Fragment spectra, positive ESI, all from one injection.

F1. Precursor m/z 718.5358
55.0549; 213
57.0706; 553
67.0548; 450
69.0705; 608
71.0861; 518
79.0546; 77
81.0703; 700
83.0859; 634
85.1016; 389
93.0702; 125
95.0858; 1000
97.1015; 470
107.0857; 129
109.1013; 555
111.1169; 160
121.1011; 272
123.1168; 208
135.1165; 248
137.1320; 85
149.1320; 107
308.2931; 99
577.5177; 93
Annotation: [M+H]+ of PE 34:1, C39H76NO8P; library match, given at the level the spectrum supports. Sum composition; the individual chains are not resolved. Elutes at 1014 s.
Assigned peaks: 55.0549 C4H7+; 57.0706 C4H9+; 67.0548 C5H7+; 69.0705 C5H9+; 71.0861 C5H11+; 79.0546 C6H7+; 81.0703 C6H9+; 83.0859 C6H11+; 85.1016 C6H13+; 93.0702 C7H9+; 95.0858 C7H11+; 97.1015 C7H13+; 107.0857 C8H11+; 109.1013 C8H13+; 111.1169 C8H15+; 121.1011 C9H13+; 123.1168 C9H15+; 135.1165 C10H15+; 137.1320 C10H17+; 149.1320 C11H17+

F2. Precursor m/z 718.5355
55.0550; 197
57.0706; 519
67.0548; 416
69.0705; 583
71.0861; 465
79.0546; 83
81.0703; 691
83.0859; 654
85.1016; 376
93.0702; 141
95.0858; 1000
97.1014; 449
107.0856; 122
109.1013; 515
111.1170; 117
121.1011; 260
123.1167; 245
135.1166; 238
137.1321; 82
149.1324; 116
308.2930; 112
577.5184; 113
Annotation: Formula only (level 4): ion C39H77NO8P+; adduct uncertain. Elutes at 968 s.
Assigned peaks: 55.0550 C4H7+; 57.0706 C4H9+; 67.0548 C5H7+; 69.0705 C5H9+; 71.0861 C5H11+; 79.0546 C6H7+; 81.0703 C6H9+; 83.0859 C6H11+; 85.1016 C6H13+; 93.0702 C7H9+; 95.0858 C7H11+; 97.1014 C7H13+; 107.0856 C8H11+; 109.1013 C8H13+; 111.1170 C8H15+; 121.1011 C9H13+; 123.1167 C9H15+; 135.1166 C10H15+; 137.1321 C10H17+; 149.1324 C11H17+

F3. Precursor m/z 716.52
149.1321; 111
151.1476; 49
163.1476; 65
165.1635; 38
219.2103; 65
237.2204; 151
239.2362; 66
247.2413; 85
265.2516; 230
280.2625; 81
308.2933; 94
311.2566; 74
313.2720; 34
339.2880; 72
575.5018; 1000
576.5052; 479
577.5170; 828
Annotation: phosphatidylethanolamine; PE 34:2; C39H74NO8P; [M+H]+. Elutes at 969 s.
Assigned peaks: 149.1321 C11H17+; 151.1476 C11H19+; 219.2103 C16H27+

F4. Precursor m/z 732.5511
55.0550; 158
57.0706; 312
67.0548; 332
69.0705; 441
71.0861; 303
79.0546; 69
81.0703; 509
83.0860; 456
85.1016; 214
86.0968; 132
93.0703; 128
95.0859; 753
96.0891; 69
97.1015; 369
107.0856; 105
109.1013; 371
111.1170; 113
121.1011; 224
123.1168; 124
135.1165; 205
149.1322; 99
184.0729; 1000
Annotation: PC 32:1, C40H78NO8P, [M+H]+; phosphatidylcholine by its class-specific fragments. Elutes at 946 s.
Assigned peaks: 55.0550 C4H7+; 57.0706 C4H9+; 67.0548 C5H7+; 69.0705 C5H9+; 71.0861 C5H11+; 79.0546 C6H7+; 81.0703 C6H9+; 83.0860 C6H11+; 85.1016 C6H13+; 86.0968 C5H12N+; 93.0703 C7H9+; 95.0859 C7H11+; 97.1015 C7H13+; 107.0856 C8H11+; 109.1013 C8H13+; 111.1170 C8H15+; 121.1011 C9H13+; 123.1168 C9H15+; 135.1165 C10H15+; 149.1322 C11H17+; 184.0729 C5H15NO4P+

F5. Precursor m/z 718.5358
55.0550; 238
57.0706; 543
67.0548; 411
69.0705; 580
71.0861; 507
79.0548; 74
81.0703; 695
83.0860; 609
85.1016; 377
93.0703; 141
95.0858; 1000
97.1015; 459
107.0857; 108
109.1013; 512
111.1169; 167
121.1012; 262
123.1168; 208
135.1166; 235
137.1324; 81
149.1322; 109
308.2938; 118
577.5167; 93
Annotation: C39H76NO8P, seen as [M+H]+: PE 34:1. Elutes at 980 s.
Assigned peaks: 55.0550 C4H7+; 57.0706 C4H9+; 67.0548 C5H7+; 69.0705 C5H9+; 71.0861 C5H11+; 79.0548 C6H7+; 81.0703 C6H9+; 83.0860 C6H11+; 85.1016 C6H13+; 93.0703 C7H9+; 95.0858 C7H11+; 97.1015 C7H13+; 107.0857 C8H11+; 109.1013 C8H13+; 111.1169 C8H15+; 121.1012 C9H13+; 123.1168 C9H15+; 135.1166 C10H15+; 137.1324 C10H17+; 149.1322 C11H17+

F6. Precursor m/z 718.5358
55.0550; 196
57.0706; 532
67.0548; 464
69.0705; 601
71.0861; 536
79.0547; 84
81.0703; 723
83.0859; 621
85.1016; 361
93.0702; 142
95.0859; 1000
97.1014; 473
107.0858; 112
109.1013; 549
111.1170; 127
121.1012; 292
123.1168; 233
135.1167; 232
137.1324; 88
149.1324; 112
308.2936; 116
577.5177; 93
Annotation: [M+H]+ of PE 34:1, C39H76NO8P; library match, given at the level the spectrum supports. Belongs to phosphatidylethanolamine. Elutes at 1003 s.
Assigned peaks: 55.0550 C4H7+; 57.0706 C4H9+; 67.0548 C5H7+; 69.0705 C5H9+; 71.0861 C5H11+; 79.0547 C6H7+; 81.0703 C6H9+; 83.0859 C6H11+; 85.1016 C6H13+; 93.0702 C7H9+; 95.0859 C7H11+; 97.1014 C7H13+; 107.0858 C8H11+; 109.1013 C8H13+; 111.1170 C8H15+; 121.1012 C9H13+; 123.1168 C9H15+; 135.1167 C10H15+; 137.1324 C10H17+; 149.1324 C11H17+

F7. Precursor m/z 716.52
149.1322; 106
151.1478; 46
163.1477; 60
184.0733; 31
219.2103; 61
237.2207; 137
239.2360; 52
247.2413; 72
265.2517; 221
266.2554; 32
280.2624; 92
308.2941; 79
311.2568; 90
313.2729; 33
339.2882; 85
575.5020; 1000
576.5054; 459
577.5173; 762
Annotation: [M+H]+ of PE 34:2, C39H74NO8P (rule-based lipid annotation). Elutes at 946 s.
Assigned peaks: 149.1322 C11H17+; 151.1478 C11H19+; 163.1477 C12H19+

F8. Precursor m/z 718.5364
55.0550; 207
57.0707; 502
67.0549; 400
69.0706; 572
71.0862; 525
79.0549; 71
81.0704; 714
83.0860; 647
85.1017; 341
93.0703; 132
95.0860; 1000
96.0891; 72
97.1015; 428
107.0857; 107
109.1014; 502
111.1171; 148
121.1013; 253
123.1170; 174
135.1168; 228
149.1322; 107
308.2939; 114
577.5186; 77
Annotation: PE 34:1, C39H76NO8P, [M+H]+ (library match). Class: phosphatidylethanolamine. Elutes at 991 s.
Assigned peaks: 55.0550 C4H7+; 57.0707 C4H9+; 67.0549 C5H7+; 69.0706 C5H9+; 71.0862 C5H11+; 79.0549 C6H7+; 81.0704 C6H9+; 83.0860 C6H11+; 85.1017 C6H13+; 93.0703 C7H9+; 95.0860 C7H11+; 97.1015 C7H13+; 107.0857 C8H11+; 109.1014 C8H13+; 111.1171 C8H15+; 121.1013 C9H13+; 123.1170 C9H15+; 135.1168 C10H15+; 149.1322 C11H17+; 577.5186 C37H69O4+

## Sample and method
Organism: Nostoc punctiforme
MS platform: Q Exactive
Preparation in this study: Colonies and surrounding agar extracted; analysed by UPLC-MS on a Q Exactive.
Genotype: wild type
Strain: ATCC 29133 (PCC 73102)
Extract: colony and surrounding agar
Medium: BG11 agar (with nitrogen)
Dataset: Nostoc punctiforme ATCC 29133
Accession: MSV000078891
